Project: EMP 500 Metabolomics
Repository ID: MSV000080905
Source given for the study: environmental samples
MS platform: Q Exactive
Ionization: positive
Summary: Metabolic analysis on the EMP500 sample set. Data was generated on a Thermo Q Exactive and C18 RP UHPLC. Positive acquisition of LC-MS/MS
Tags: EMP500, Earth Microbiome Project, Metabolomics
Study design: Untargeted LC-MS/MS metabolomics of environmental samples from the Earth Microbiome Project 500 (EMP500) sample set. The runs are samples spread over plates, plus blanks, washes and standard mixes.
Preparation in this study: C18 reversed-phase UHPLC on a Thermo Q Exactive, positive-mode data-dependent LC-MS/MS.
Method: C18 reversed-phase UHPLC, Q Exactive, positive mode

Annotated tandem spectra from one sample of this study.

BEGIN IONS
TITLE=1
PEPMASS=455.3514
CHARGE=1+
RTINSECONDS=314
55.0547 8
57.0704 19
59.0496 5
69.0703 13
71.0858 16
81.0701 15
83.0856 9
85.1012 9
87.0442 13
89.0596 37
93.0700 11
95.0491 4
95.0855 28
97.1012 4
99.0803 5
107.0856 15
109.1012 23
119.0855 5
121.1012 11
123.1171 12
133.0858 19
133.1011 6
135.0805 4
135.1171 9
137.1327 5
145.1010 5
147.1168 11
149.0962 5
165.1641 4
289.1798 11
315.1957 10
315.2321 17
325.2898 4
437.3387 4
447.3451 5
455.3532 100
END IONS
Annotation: Composition C30H47O3+; not identified further.
Peaks:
- m/z 55.0547 C4H7+
- m/z 57.0704 C4H9+
- m/z 59.0496 C3H7O+
- m/z 69.0703 C5H9+
- m/z 71.0858 C5H11+
- m/z 81.0701 C6H9+
- m/z 83.0856 C6H11+
- m/z 85.1012 C6H13+
- m/z 87.0442 C4H7O2+
- m/z 93.0700 C7H9+
- m/z 95.0491 C6H7O+
- m/z 95.0855 C7H11+
- m/z 97.1012 C7H13+
- m/z 99.0803 C6H11O+
- m/z 107.0856 C8H11+
- m/z 109.1012 C8H13+
- m/z 119.0855 C9H11+
- m/z 121.1012 C9H13+
- m/z 123.1171 C9H15+
- m/z 133.1011 C10H13+
- m/z 135.0805 C9H11O+
- m/z 135.1171 C10H15+
- m/z 137.1327 C10H17+
- m/z 145.1010 C11H13+
- m/z 147.1168 C11H15+
- m/z 149.0962 C10H13O+
- m/z 165.1641 C12H21+
- m/z 289.1798 C18H25O3+
- m/z 315.1957 C20H27O3+
- m/z 315.2321 C21H31O2+
- m/z 325.2898 C24H37+
- m/z 455.3532 C30H47O3+ precursor

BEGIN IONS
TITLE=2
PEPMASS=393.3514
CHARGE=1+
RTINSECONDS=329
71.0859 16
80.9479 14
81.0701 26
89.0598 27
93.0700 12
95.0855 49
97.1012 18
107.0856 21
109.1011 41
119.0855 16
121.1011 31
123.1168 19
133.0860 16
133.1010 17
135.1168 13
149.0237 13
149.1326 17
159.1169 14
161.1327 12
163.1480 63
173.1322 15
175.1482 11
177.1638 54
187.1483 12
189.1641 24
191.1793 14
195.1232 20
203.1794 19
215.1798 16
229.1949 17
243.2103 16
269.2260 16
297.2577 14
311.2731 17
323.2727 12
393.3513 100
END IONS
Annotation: Composition C29H45+; not identified further.
Peaks:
- m/z 71.0859 C5H11+
- m/z 81.0701 C6H9+
- m/z 93.0700 C7H9+
- m/z 95.0855 C7H11+
- m/z 97.1012 C7H13+
- m/z 107.0856 C8H11+
- m/z 109.1011 C8H13+
- m/z 119.0855 C9H11+
- m/z 121.1011 C9H13+
- m/z 123.1168 C9H15+
- m/z 133.1010 C10H13+
- m/z 135.1168 C10H15+
- m/z 149.1326 C11H17+
- m/z 159.1169 C12H15+
- m/z 161.1327 C12H17+
- m/z 163.1480 C12H19+
- m/z 173.1322 C13H17+
- m/z 175.1482 C13H19+
- m/z 177.1638 C13H21+
- m/z 187.1483 C14H19+
- m/z 189.1641 C14H21+
- m/z 191.1793 C14H23+
- m/z 203.1794 C15H23+
- m/z 215.1798 C16H23+
- m/z 229.1949 C17H25+
- m/z 243.2103 C18H27+
- m/z 269.2260 C20H29+
- m/z 297.2577 C22H33+ (C7H12 lost)
- m/z 311.2731 C23H35+ (C6H10 lost)
- m/z 323.2727 C24H35+ (C5H10 lost)
- m/z 393.3513 C29H45+ precursor

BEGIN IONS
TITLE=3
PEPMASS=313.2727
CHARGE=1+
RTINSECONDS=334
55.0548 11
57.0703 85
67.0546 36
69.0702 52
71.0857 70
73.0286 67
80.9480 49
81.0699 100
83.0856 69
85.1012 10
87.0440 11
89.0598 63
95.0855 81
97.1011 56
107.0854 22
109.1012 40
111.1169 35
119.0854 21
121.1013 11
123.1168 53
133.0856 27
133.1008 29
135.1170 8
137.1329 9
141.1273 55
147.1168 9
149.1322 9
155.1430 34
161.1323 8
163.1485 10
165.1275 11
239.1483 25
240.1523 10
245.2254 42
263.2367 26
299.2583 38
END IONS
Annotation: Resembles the [M+H-H2O]+ spectrum of 9,10-Dihydroxystearic acid (CCCCCCCCC(O)C(O)CCCCCCCC(=O)O, m/z 299.2581); the precursor differs by +CH2. Ion formula C19H37O3+. The link is tentative.
Peaks:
- m/z 55.0548 C4H7+
- m/z 57.0703 C4H9+
- m/z 67.0546 C5H7+
- m/z 69.0702 C5H9+
- m/z 71.0857 C5H11+
- m/z 81.0699 C6H9+
- m/z 83.0856 C6H11+
- m/z 85.1012 C6H13+
- m/z 95.0855 C7H11+
- m/z 97.1011 C7H13+
- m/z 109.1012 C8H13+
- m/z 111.1169 C8H15+
- m/z 123.1168 C9H15+
- m/z 133.1008 C10H13+
- m/z 137.1329 C10H17+
- m/z 141.1273 C9H17O+
- m/z 147.1168 C11H15+
- m/z 155.1430 C10H19O+
- m/z 161.1323 C12H17+
- m/z 245.2254 C18H29+ (CH8O3 lost)
- m/z 263.2367 C18H31O+ (CH6O2 lost)
- m/z 299.2583 C18H35O3+ (CH2 lost)

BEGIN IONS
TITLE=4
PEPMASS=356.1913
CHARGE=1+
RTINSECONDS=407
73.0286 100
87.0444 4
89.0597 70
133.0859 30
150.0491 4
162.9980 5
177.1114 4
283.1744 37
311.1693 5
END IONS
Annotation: Ion formula probably C14H30NO9+.
Peaks:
- m/z 73.0286 C3H5O2+
- m/z 87.0444 C4H7O2+
- m/z 89.0597 C4H9O2+
- m/z 133.0859 C6H13O3+
- m/z 283.1744 C12H27O7+ (C2H3NO2 lost)
- m/z 311.1693 C13H27O8+ (CH3NO lost)
Ranked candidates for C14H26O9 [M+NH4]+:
- O=COCCOCCOCCOCCOCCOCCOC=O (in silico) (9%)
- O=C(O)CCOCCOCCOCCOCCOCCC(=O)O (4%)
- none of these (87%)
